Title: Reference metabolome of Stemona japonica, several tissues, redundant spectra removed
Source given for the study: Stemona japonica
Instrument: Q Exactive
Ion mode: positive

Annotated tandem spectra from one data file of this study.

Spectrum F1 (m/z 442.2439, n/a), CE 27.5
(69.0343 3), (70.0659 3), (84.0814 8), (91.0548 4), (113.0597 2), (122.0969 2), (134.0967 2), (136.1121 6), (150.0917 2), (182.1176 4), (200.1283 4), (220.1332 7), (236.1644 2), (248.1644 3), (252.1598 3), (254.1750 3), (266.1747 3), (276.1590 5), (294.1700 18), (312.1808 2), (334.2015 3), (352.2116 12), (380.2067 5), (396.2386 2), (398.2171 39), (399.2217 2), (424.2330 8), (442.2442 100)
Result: Composition C22H36NO8+; not identified further.
Peak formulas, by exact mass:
69.0343 = C4H5O+
70.0659 = C4H8N+
84.0814 = C5H10N+
91.0548 = C7H7+
113.0597 = C6H9O2+
122.0969 = C8H12N+
134.0967 = C9H12N+
136.1121 = C9H14N+
150.0917 = C9H12NO+
182.1176 = C10H16NO2+
200.1283 = C10H18NO3+
220.1332 = C13H18NO2+
236.1644 = C14H22NO2+
248.1644 = C15H22NO2+ loss of C7H14O6
252.1598 = C14H22NO3+ loss of C8H14O5
254.1750 = C14H24NO3+ loss of C8H12O5
266.1747 = C15H24NO3+ loss of C7H12O5
276.1590 = C16H22NO3+ loss of C6H14O5
294.1700 = C16H24NO4+ loss of C6H12O4
312.1808 = C16H26NO5+ loss of C6H10O3
334.2015 = C19H28NO4+ loss of C3H8O4
352.2116 = C19H30NO5+ loss of C3H6O3
380.2067 = C20H30NO6+ loss of C2H6O2
396.2386 = C21H34NO6+ loss of CH2O2
398.2171 = C20H32NO7+ loss of C2H4O
424.2330 = C22H34NO7+ loss of H2O
442.2442 = C22H36NO8+ precursor

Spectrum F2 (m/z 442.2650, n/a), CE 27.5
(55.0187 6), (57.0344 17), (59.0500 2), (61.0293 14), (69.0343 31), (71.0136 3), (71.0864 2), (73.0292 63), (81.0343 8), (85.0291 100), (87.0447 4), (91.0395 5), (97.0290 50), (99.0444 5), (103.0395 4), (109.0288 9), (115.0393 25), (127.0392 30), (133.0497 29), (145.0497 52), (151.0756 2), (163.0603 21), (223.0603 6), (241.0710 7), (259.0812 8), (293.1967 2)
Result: CCCCCCCCOC1OC(COC2OCC(O)C(O)C2O)C(O)C(O)C1O or a close isomer (C19H36O10, [M+NH4]+). Class: Fatty Acyls.
Peak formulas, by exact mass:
55.0187 = C3H3O+
57.0344 = C3H5O+
61.0293 = C2H5O2+
69.0343 = C4H5O+
73.0292 = C3H5O2+
81.0343 = C5H5O+
85.0291 = C4H5O2+
87.0447 = C4H7O2+
91.0395 = C3H7O3+
97.0290 = C5H5O2+
99.0444 = C5H7O2+
109.0288 = C6H5O2+
115.0393 = C5H7O3+
127.0392 = C6H7O3+
133.0497 = C5H9O4+
145.0497 = C6H9O4+
163.0603 = C6H11O5+
223.0603 = C11H11O5+
241.0710 = C11H13O6+
Structure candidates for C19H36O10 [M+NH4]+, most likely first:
CCCCCCCCOC1OC(COC2OCC(O)C(O)C2O)C(O)C(O)C1O: 15%
other: 85%

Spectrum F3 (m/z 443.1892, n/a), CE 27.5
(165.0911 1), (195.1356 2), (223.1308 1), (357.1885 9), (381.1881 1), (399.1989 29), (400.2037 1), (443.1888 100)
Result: Ion C19H32NaO10+, likely [M+Na]+ of C19H32O10; structure open.
Peak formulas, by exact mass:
195.1356 = C10H20NaO2+
357.1885 = C16H30NaO7+ loss of C3H2O3
399.1989 = C18H32NaO8+ loss of CO2
443.1888 = C19H32NaO10+ precursor

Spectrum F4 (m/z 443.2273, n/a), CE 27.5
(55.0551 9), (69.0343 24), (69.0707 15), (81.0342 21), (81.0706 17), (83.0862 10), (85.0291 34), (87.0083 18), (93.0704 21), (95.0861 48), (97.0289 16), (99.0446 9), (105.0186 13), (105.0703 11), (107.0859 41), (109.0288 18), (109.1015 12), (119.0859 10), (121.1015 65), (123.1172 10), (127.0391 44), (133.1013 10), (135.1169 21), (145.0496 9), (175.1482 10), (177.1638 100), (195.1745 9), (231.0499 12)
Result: Composition C22H35O9+; not identified further.
Peak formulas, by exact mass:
55.0551 = C4H7+
69.0343 = C4H5O+
69.0707 = C5H9+
81.0342 = C5H5O+
81.0706 = C6H9+
83.0862 = C6H11+
85.0291 = C4H5O2+
87.0083 = C3H3O3+
93.0704 = C7H9+
95.0861 = C7H11+
97.0289 = C5H5O2+
99.0446 = C5H7O2+
105.0186 = C3H5O4+
105.0703 = C8H9+
107.0859 = C8H11+
109.0288 = C6H5O2+
109.1015 = C8H13+
119.0859 = C9H11+
121.1015 = C9H13+
123.1172 = C9H15+
127.0391 = C6H7O3+
133.1013 = C10H13+
135.1169 = C10H15+
145.0496 = C6H9O4+
175.1482 = C13H19+
177.1638 = C13H21+
195.1745 = C13H23O+
231.0499 = C9H11O7+

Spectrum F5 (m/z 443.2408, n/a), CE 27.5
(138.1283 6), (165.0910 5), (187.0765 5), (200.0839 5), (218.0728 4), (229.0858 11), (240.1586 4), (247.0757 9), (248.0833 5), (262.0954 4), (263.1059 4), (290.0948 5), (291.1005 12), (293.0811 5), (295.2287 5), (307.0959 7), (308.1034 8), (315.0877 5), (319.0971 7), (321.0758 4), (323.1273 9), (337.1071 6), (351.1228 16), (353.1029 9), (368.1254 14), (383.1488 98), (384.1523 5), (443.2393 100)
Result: No annotation.

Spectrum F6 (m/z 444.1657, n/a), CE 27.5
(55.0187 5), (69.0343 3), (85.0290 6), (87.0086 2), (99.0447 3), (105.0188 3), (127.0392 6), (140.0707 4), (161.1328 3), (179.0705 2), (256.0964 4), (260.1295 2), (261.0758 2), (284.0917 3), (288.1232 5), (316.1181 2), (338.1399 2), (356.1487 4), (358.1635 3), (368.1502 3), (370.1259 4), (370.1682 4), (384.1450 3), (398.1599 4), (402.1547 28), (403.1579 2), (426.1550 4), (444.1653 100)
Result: Ion C23H26NO8+, likely [M+H]+ of C23H25NO8; structure open.
Peak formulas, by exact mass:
55.0187 = C3H3O+
69.0343 = C4H5O+
85.0290 = C4H5O2+
87.0086 = C3H3O3+
99.0447 = C5H7O2+
105.0188 = C3H5O4+
127.0392 = C6H7O3+
140.0707 = C7H10NO2+
161.1328 = C12H17+
179.0705 = C10H11O3+
256.0964 = C15H14NO3+ loss of C8H12O5
261.0758 = C14H13O5+ loss of C9H13NO3
284.0917 = C16H14NO4+ loss of C7H12O4
288.1232 = C16H18NO4+ loss of C7H8O4
316.1181 = C17H18NO5+ loss of C6H8O3
338.1399 = C20H20NO4+ loss of C3H6O4
356.1487 = C20H22NO5+ loss of C3H4O3
368.1502 = C21H22NO5+ loss of C2H4O3
384.1450 = C21H22NO6+ loss of C2H4O2
398.1599 = C22H24NO6+ loss of CH2O2
402.1547 = C21H24NO7+ loss of C2H2O
426.1550 = C23H24NO7+ loss of H2O
444.1653 = C23H26NO8+ precursor

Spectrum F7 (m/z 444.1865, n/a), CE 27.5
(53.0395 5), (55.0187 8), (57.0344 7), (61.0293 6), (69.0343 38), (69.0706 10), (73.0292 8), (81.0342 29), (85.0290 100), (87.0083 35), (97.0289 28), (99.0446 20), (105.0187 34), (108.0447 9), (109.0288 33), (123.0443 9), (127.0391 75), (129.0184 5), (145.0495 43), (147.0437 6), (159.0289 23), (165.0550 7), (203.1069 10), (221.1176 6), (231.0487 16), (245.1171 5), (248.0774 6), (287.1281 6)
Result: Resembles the [M+NH4]+ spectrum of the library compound (Cc1cc(OC2OC(COC(=O)CC(=O)O)C(O)C(O)C2O)c(C(C)C)cc1O, m/z 432.1864); the precursor differs by +C. That gives C20H26O10 ([M+NH4]+). The formula is firmer than the structure.
Peak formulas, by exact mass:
53.0395 = C4H5+
55.0187 = C3H3O+
57.0344 = C3H5O+
61.0293 = C2H5O2+
69.0343 = C4H5O+
73.0292 = C3H5O2+
81.0342 = C5H5O+
85.0290 = C4H5O2+
87.0083 = C3H3O3+
97.0289 = C5H5O2+
99.0446 = C5H7O2+
105.0187 = C3H5O4+
108.0447 = C6H6NO+
109.0288 = C6H5O2+
127.0391 = C6H7O3+
129.0184 = C5H5O4+
145.0495 = C6H9O4+
159.0289 = C6H7O5+
203.1069 = C13H15O2+

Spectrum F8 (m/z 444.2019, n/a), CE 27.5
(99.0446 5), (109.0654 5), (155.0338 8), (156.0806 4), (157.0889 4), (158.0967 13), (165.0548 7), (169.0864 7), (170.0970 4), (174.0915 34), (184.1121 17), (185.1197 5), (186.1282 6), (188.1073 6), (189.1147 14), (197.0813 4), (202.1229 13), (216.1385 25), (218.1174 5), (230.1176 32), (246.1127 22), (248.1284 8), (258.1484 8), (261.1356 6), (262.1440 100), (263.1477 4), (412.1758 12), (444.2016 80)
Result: Ion C24H30NO7+, likely [M+H]+ of C24H29NO7; structure open. Class: Organooxygen compounds.
Peak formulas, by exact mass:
99.0446 = C5H7O2+
109.0654 = C7H9O+
155.0338 = C7H7O4+
156.0806 = C11H10N+
158.0967 = C11H12N+
165.0548 = C9H9O3+
169.0864 = C9H13O3+
174.0915 = C11H12NO+
184.1121 = C13H14N+
186.1282 = C13H16N+
188.1073 = C12H14NO+
189.1147 = C12H15NO+•
197.0813 = C10H13O4+
202.1229 = C13H16NO+
216.1385 = C14H18NO+
218.1174 = C13H16NO2+
230.1176 = C14H16NO2+
246.1127 = C14H16NO3+ loss of C10H14O4
248.1284 = C14H18NO3+ loss of C10H12O4
258.1484 = C16H20NO2+ loss of C8H10O5
262.1440 = C15H20NO3+ loss of C9H10O4
412.1758 = C23H26NO6+ loss of CH4O
444.2016 = C24H30NO7+ precursor
